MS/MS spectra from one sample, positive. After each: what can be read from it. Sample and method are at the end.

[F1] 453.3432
70.0654 (9, C4H8N+), 112.0869 (6, C5H10N3+), 115.0867 (8, C5H11N2O+), 116.0706 (8, C5H10NO2+), 158.0923 (25, C6H12N3O2+), 175.1191 (13, C6H15N4O2+), 376.2857 (6, C23H38NO3+ loss of CH7N3O), 418.3058 (10, C24H40N3O3+ loss of H2O + NH3), 435.3329 (100, C24H43N4O3+ loss of H2O), 436.3357 (11)
Assignment: C24H45N4O4+; most likely C24H44N4O4 as [M+H]+. No structure assigned. Likely class: Carboxylic acids and derivatives. (p = 0.97). Retention 306 s.

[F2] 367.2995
93.0698 (13, C7H9+), 95.0854 (14, C7H11+), 105.0702 (11, C8H9+), 109.1012 (12, C8H13+), 113.0962 (10, C7H13O+), 145.1015 (12, C11H13+), 149.1325 (10, C11H17+), 159.1178 (10, C12H15+), 227.1793 (26, C17H23+ loss of C9H16O), 239.1797 (10, C18H23+ loss of C8H16O), 323.2729 (28, C24H35+ loss of C2H4O), 327.0781 (57), 349.2889 (63, C26H37+ loss of H2O), 367.2992 (100, precursor)
Assignment: The ion is C26H39O+. (p = 0.97). Retention 331 s.

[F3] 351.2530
67.0544 (69, C5H7+), 71.0856 (88, C5H11+), 81.0699 (85, C6H9+), 93.0699 (82, C7H9+), 95.0855 (72, C7H11+), 99.0804 (75, C6H11O+), 107.0854 (59, C8H11+), 109.1011 (51, C8H13+), 111.0805 (100, C7H11O+), 121.1011 (51, C9H13+), 133.1011 (56, C10H13+), 147.1168 (53, C11H15+), 161.1322 (58, C12H17+ loss of C9H18O4), 277.2157 (97, C18H29O2+ loss of C3H6O2)
Assignment: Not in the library, but it fragments like FA 18:3;O offset by +56.0262 = +C3H4O. (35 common, 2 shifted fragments) That gives C21H34O4 ([M+H]+). Treat the relationship as a lead only. Retention 277 s.

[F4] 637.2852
85.0285 (42, C4H5O2+), 96.0615 (5), 97.0285 (8, C5H5O2+), 99.0443 (7, C5H7O2+), 103.0389 (47, C4H7O3+), 109.0279 (5, C6H5O2+), 127.0390 (63, C6H7O3+), 145.0500 (32, C6H9O4+), 163.0605 (8, C6H11O5+), 239.1793 (57, C18H23+), 257.1910 (8), 267.1726 (9), 285.1847 (100, C19H25O2+), 331.1897 (20, C20H27O4+)
Assignment: The ion is C32H45O13+. (p = 0.95). Retention 290 s.

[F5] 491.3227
86.0965 (69, C5H12N+), 87.0553 (8, C3H7N2O+), 120.0808 (100, C8H10N+), 199.1805 (44, C11H23N2O+), 219.1494 (8, C13H19N2O+), 227.1752 (15, C12H23N2O2+), 233.1649 (12, C14H21N2O+), 261.1597 (5, C15H21N2O2+), 263.1023 (5, C13H15N2O4+), 265.1546 (25, C14H21N2O3+)
Assignment: The ion is C26H43N4O5+. (p = 1.00). Retention 238 s.

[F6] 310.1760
112.0201 (4), 131.0167 (5), 136.0756 (6, C8H10NO+ loss of C7H14N2O3), 151.0509 (5, C7H7N2O2+ loss of C8H17NO2), 165.1030 (5, C9H13N2O+ loss of C6H11NO3), 174.1644 (4), 187.2141 (5), 193.0972 (100, C10H13N2O2+ loss of C5H11NO2), 211.1082 (20, C10H15N2O3+ loss of C5H9NO), 264.1697 (66, C14H22N3O2+ loss of CH2O2), 310.1757 (98, precursor)
Assignment: C15H24N3O4+; most likely C15H23N3O4 as [M+H]+. No structure assigned. Likely class: Carboxylic acids and derivatives. (p = 0.94). Retention 304 s.

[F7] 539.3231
86.0965 (100, C5H12N+), 120.0808 (48, C8H10N+), 166.0861 (11, C9H12NO2+), 233.1647 (68, C14H21N2O+), 261.1597 (23, C15H21N2O2+), 279.1716 (10)
Assignment: The ion is C30H43N4O5+. (p = 1.00). Retention 260 s.

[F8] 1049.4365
136.0756 (45, C8H10NO+), 159.0919 (39, C10H11N2+), 169.0760 (100, C11H9N2+), 245.0922 (37, C13H13N2O3+), 268.1440 (17), 342.1444 (33, C18H20N3O4+), 371.1712 (21), 451.1979 (33), 477.2126 (28), 479.1924 (35), 505.2078 (61), 552.2444 (18), 562.2297 (29), 580.2399 (17)
Assignment: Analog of Legumenin (CC(C)C1NC(=O)C2NC(=O)C(Cc3ccc(O)cc3)NC(=O)C3CCCN3C(=O)C3CC(Oc4ccc(cc4)CC(NC1=O)C(=O)NC(C(C)O)C(=O)NC(C(=O)O)Cc1cn2c2ccccc12)C(=O)N3); mass difference +57.0215, +C2H3NO. 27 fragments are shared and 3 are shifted. So [M+H]+ of C52H60N10O14. The formula is firmer than the structure. Retention 241 s.

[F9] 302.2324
57.0701 (3, C4H9+), 73.0285 (69, C3H5O2+), 86.0964 (19, C5H12N+), 116.0705 (12, C5H10NO2+ loss of C11H22O2), 143.1178 (8), 184.2062 (11, C12H26N+ loss of C4H6O4), 230.2117 (14, C13H28NO2+ loss of C3H4O2), 237.9087 (15), 240.2315 (10, C15H30NO+ loss of CH2O3), 256.2270 (76, C15H30NO2+ loss of CH2O2), 256.8830 (4), 302.2323 (100, precursor)
Assignment: Ion formula probably C16H32NO4+. (p = 0.89). Retention 305 s.

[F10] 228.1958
55.0546 (15, C4H7+ loss of C9H19NO2), 67.0545 (30, C5H7+ loss of C8H19NO2), 69.0701 (15, C5H9+ loss of C8H17NO2), 81.0700 (48, C6H9+ loss of C7H17NO2), 83.0856 (57, C6H11+ loss of C7H15NO2), 95.0856 (96, C7H11+ loss of C6H15NO2), 97.1015 (53, C7H13+ loss of C6H13NO2), 109.1013 (100, C8H13+ loss of C5H13NO2), 119.0855 (12, C9H11+ loss of C4H15NO2), 128.9504 (29), 147.1169 (15, C11H15+ loss of C2H11NO2), 163.9409 (49), 175.1477 (54, C13H19+ loss of 2 H2O + NH3), 181.9508 (26)
Assignment: The ion is C13H26NO2+. (p = 1.00). Retention 321 s.

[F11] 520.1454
86.0966 (18, C5H12N+), 128.1069 (9, C7H14NO+), 147.0443 (36, C9H7O2+), 175.0389 (48, C10H7O3+), 207.0652 (100, C11H11O4+), 241.1906 (14)
Assignment: The ion is C24H26NO12+. (p = 0.97). Retention 246 s.

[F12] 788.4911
70.0652 (30, C4H8N+), 86.0964 (100, C5H12N+), 120.0810 (9, C8H10N+), 183.1498 (29, C10H19N2O+), 185.1649 (24, C10H21N2O+), 211.1435 (30, C11H19N2O2+), 213.1595 (71, C11H21N2O2+), 229.1545 (66, C11H21N2O3+), 233.1649 (18, C14H21N2O+), 261.1604 (28, C15H21N2O2+), 298.1762 (8, C14H24N3O4+), 326.2435 (19, C17H32N3O3+), 330.1800 (23, C16H22N6O2+•), 348.1926 (24)
Assignment: The ion is C40H66N7O9+. (p = 0.98). Retention 251 s.

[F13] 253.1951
69.0335 (9), 69.0697 (3, C5H9+ loss of C14H16), 81.0699 (12, C6H9+ loss of C13H16), 95.0855 (10, C7H11+ loss of C12H14), 109.1011 (3, C8H13+ loss of C11H12), 143.0848 (6, C11H11+ loss of C8H14), 147.1164 (3, C11H15+ loss of C8H10), 157.1006 (3, C12H13+ loss of C7H12), 159.1167 (10, C12H15+ loss of C7H10), 171.1168 (4, C13H15+ loss of C6H10), 183.1179 (4), 197.1320 (3, C15H17+ loss of C4H8), 239.1799 (10, C18H23+ loss of CH2), 253.1949 (100, precursor)
Assignment: The ion is C19H25+. (p = 0.94). Retention 336 s.
Candidates for C19H28O2 [M+H-2H2O]+, with the chance of each: 0.13 COC1CCC2C3CCC4=CC(=O)CCC4C3CCC12C | 0.12 Dehydroepiandrosterone, CC12CCC3C(CC=C4CC(O)CCC43C)C1CCC2=O | 0.75 none of these

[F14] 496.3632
76.0393 (14, C2H6NO2+), 102.0549 (27, C4H8NO2+), 251.1793 (14, C19H23+), 253.1949 (13, C19H25+), 255.2094 (4), 349.2876 (31), 424.3207 (37, C28H42NO2+ loss of H8O4), 425.3258 (7), 442.3318 (100, C28H44NO3+ loss of 3 H2O), 443.3349 (8), 460.3411 (62, C28H46NO4+ loss of 2 H2O), 461.3462 (7), 478.3524 (37, C28H48NO5+ loss of H2O), 496.3618 (30, precursor)
Assignment: C28H50NO6+; most likely C28H49NO6 as [M+H]+. No structure assigned. Likely class: Steroids and steroid derivatives. (p = 0.90). Retention 271 s.

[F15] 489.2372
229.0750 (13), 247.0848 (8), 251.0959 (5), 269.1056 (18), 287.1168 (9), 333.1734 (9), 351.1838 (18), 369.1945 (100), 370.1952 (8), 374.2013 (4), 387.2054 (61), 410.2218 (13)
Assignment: Unassigned. Retention 278 s.

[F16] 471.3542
86.0964 (100, C5H12N+), 199.1805 (51, C11H23N2O+), 227.1753 (27, C12H23N2O2+), 245.1860 (14, C12H25N2O3+)
Assignment: The ion is C24H47N4O5+. (p = 1.00). Retention 240 s.

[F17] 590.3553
70.0653 (60, C4H8N+), 86.0964 (45, C5H12N+), 120.0808 (8, C8H10N+), 183.1491 (4, C10H19N2O+), 221.1282 (6, C12H17N2O2+), 229.1546 (100, C11H21N2O3+), 230.1577 (5), 231.1128 (18, C13H15N2O2+), 249.1238 (5, C13H17N2O3+)
Assignment: The ion is C30H48N5O7+. (p = 0.99). Retention 239 s.

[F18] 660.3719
86.0965 (23, C5H12N+), 130.0654 (8, C9H8N+), 147.0438 (8, C9H7O2+), 159.0918 (100, C10H11N2+), 170.0600 (27, C11H8NO+), 187.0865 (11, C11H11N2O+), 187.1442 (4, C9H19N2O2+), 204.1129 (51, C11H14N3O+), 215.1183 (8, C13H15N2O+), 215.1390 (12, C10H19N2O3+), 233.1490 (5, C10H21N2O4+), 287.1493 (5), 298.1183 (52, C16H16N3O3+), 315.1449 (59, C16H19N4O3+)
Assignment: C32H50N7O8+; most likely C32H49N7O8 as [M+H]+. No structure assigned. (p = 0.92). Retention 235 s.

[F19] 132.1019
56.9651 (8), 60.0446 (5, C2H6NO+ loss of C4H8O), 79.0179 (5), 86.0964 (100, C5H12N+ loss of CH2O2), 88.0043 (15), 88.0231 (31), 89.0019 (9), 97.0095 (12), 97.0284 (14), 98.0072 (8), 115.9640 (5), 132.1019 (4, precursor)
Assignment: C6H14NO2+; most likely C6H13NO2 as [M+H]+. No structure assigned. Likely class: Carboxylic acids and derivatives. (p = 0.95). Retention 276 s.
Candidates for C6H13NO2 [M+H]+, with the chance of each: 0.49 Leucine, CC(C)CC(N)C(=O)O | 0.08 Isoleucine, CCC(C)C(N)C(=O)O | 0.03 Norleucine, CCCCC(N)C(=O)O | 0.40 none of these

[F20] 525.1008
86.0965 (9), 120.0809 (7), 147.0440 (28, C9H7O2+), 169.0261 (57, C9H6NaO2+), 173.0056 (19, C4H6NaO6+), 175.0389 (27, C10H7O3+), 207.0652 (77, C11H11O4+), 229.0471 (100, C11H10NaO4+), 230.0503 (6), 319.0419 (8, C13H12NaO8+)
Assignment: C24H22NaO12+; most likely C24H22O12 as [M+Na]+. No structure assigned. (p = 0.95). Retention 241 s.
Candidates for C24H22O12 [M+Na]+, with the chance of each: 0.17 COc1cc(C=CC(=O)OC(C(=O)O)C(OC(=O)C=Cc2ccc(O)cc2)C(=O)O)cc(OC)c1O (in silico) | 0.83 none of these

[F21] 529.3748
70.0653 (3, C4H8N+), 112.0869 (2, C5H10N3+), 115.0865 (1, C5H11N2O+), 116.0704 (1, C5H10NO2+), 158.0926 (7, C6H12N3O2+), 175.1190 (11, C6H15N4O2+), 209.1325 (1, C16H17+), 300.2942 (1), 319.2415 (3, C24H31+), 337.2525 (4, C24H33O+ loss of C6H16N4O3), 494.3406 (3), 511.3638 (15, C30H47N4O3+ loss of H2O), 512.3708 (1), 529.3748 (100, precursor)
Assignment: [M+H-2H2O]+ of C30H52N4O6: Arg-CA, CC(CCC(=O)NC(CCCNC(=N)N)C(=O)O)C1CCC2C3C(O)CC4CC(O)CCC4(C)C3CC(O)C12C, or an isomer much like it. (p = 0.91). Retention 259 s.
Candidates for C30H52N4O6 [M+H-2H2O]+, with the chance of each: 0.48 Arg-CA, CC(CCC(=O)NC(CCCNC(=N)N)C(=O)O)C1CCC2C3C(O)CC4CC(O)CCC4(C)C3CC(O)C12C | 0.52 none of these

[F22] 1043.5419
83.0492 (100, C5H7O+), 85.0283 (6, C4H5O2+), 111.0440 (93, C6H7O2+), 129.0547 (13, C6H9O3+), 141.0182 (17, C6H5O4+), 171.0653 (50, C8H11O4+), 201.1639 (8, C15H21+), 215.1790 (8, C16H23+), 231.0877 (11), 421.3463 (23, C30H45O+)
Assignment: The ion is C52H83O21+. (p = 0.97). Retention 328 s.

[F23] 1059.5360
83.0492 (85, C5H7O+), 85.0284 (6, C4H5O2+), 111.0441 (100, C6H7O2+), 129.0546 (12, C6H9O3+), 141.0182 (10, C6H5O4+), 153.0547 (13, C8H9O3+), 171.0652 (40, C8H11O4+), 231.0864 (11, C10H15O6+), 437.3410 (4, C30H45O2+)
Assignment: The ion is C52H83O22+. (p = 1.00). Retention 284 s.

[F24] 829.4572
85.0285 (40), 109.1013 (34, C8H13+), 141.0182 (100, C6H5O4+), 147.1167 (37, C11H15+), 149.1324 (38, C11H17+), 189.1639 (30, C14H21+), 201.1642 (46, C15H21+), 203.1793 (33, C15H23+), 217.1598 (37), 219.1746 (33, C15H23O+), 231.1740 (33, C16H23O+), 419.3315 (82), 437.3419 (100, C30H45O2+), 455.3502 (49)
Assignment: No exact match. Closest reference: Hexopyranose, 1-O-[(3beta,5xi,9xi)-3-(hexopyranuronosyloxy)-23,24-dihydroxy-28-oxoolean-12-en-28-yl]-, CC1(C)CCC2(C(=O)OC3OC(CO)C(O)C(O)C3O)CCC3(C)C(=CCC4C5(C)CCC(OC6OC(C(=O)O)C(O)C(O)C6O)C(CO)(CO)C5CCC43C)C2C1 ([M+H]+ 827.4424), shifted by +2.0157 (+H2). 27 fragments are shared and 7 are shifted. So [M+H]+ of C42H68O16. Treat the relationship as a lead only. Retention 267 s.

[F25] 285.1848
95.0856 (9, C7H11+ loss of C12H14O2), 159.1170 (9, C12H15+ loss of C7H10O2), 183.1173 (7, C14H15+ loss of C5H10O2), 205.1057 (15), 211.1475 (20, C16H19+ loss of C3H6O2), 214.1115 (7), 220.9057 (7), 223.1166 (35), 229.1218 (7, C15H17O2+ loss of C4H8), 232.1221 (28), 239.1794 (100, C18H23+ loss of CH2O2), 241.1275 (9), 267.1747 (16, C19H23O+ loss of H2O), 285.1849 (61, precursor)
Assignment: The ion is C19H25O2+. (p = 1.00). Retention 292 s.

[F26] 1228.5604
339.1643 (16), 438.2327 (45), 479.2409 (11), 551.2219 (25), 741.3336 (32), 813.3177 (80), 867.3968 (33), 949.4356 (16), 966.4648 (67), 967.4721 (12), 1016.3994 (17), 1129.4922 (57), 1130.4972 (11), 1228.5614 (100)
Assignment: Unassigned. Retention 239 s.

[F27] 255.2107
81.0701 (3, C6H9+ loss of C13H18), 93.0703 (3, C7H9+ loss of C12H18), 107.0851 (3, C8H11+ loss of C11H16), 109.1011 (5, C8H13+ loss of C11H14), 133.1013 (5, C10H13+ loss of C9H14), 145.1012 (12, C11H13+ loss of C8H14), 147.1168 (15, C11H15+ loss of C8H12), 159.1168 (10, C12H15+ loss of C7H12), 161.1326 (4, C12H17+ loss of C7H10), 173.1322 (11, C13H17+ loss of C6H10), 198.1738 (3), 214.2165 (3), 250.9381 (5), 255.2105 (100, precursor)
Assignment: The ion is C19H27+. (p = 1.00). Retention 298 s.

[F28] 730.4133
86.0964 (70, C5H12N+), 130.0651 (4, C9H8N+), 141.1022 (8, C7H13N2O+), 159.0916 (100, C10H11N2+), 187.0714 (37, C7H11N2O4+), 187.0867 (7, C11H11N2O+), 255.1333 (8, C12H19N2O4+), 272.1772 (39, C18H24O2+•), 300.1571 (30, C14H18N7O+), 328.1298 (5), 368.2180 (6, C18H30N3O5+), 441.2119 (8), 458.2404 (6, C23H32N5O5+), 486.2344 (13, C24H32N5O6+)
Assignment: C36H56N7O9+; most likely C36H55N7O9 as [M+H]+. No structure assigned. (p = 0.97). Retention 256 s.

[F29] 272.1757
86.0965 (18, C5H12N+ loss of C11H10N2O), 130.0652 (16, C9H8N+ loss of C7H14N2O), 132.0807 (13, C9H10N+ loss of C7H12N2O), 141.1022 (23, C7H13N2O+ loss of C9H9N), 143.1180 (11, C7H15N2O+ loss of C9H7N), 144.0807 (58, C10H10N+ loss of C6H12N2O), 145.0758 (25, C9H9N2+ loss of C7H13NO), 159.0917 (100, C10H11N2+ loss of C6H11NO), 187.0865 (91, C11H11N2O+ loss of C5H11N), 198.1277 (14, C14H16N+ loss of C2H6N2O), 200.1434 (52, C14H18N+ loss of C2H4N2O), 210.1277 (18, C15H16N+ loss of CH6N2O), 227.1542 (39, C15H19N2+ loss of CH3NO), 255.1491 (32, C16H19N2O+ loss of NH3)
Assignment: The ion is C16H22N3O+. Possibly formed in the source. (p = 0.94). Retention 240 s.

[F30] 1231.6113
85.0285 (31, C4H5O2+), 95.0856 (11, C7H11+), 101.0236 (10, C4H5O3+), 109.1013 (14, C8H13+), 127.0390 (13, C6H7O3+), 141.0182 (11, C6H5O4+), 145.0496 (100, C6H9O4+), 163.1480 (11, C12H19+), 175.1480 (12, C13H19+), 177.1637 (12, C13H21+), 203.1794 (16, C15H23+), 217.1953 (20, C16H25+), 405.3531 (14), 423.3624 (32, C30H47O+)
Assignment: The ion is C60H95O26+. (p = 0.97). Retention 283 s.

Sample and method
Study organism: Mammalia
Acquired on: Q Exactive
Study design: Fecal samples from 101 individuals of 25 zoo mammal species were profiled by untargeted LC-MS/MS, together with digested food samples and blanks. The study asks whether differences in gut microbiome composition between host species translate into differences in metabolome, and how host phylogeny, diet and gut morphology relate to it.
Method: LC-MS/MS, Q Exactive, DDA
Material: in vitro digested food
Extract: 50% methanol
Project: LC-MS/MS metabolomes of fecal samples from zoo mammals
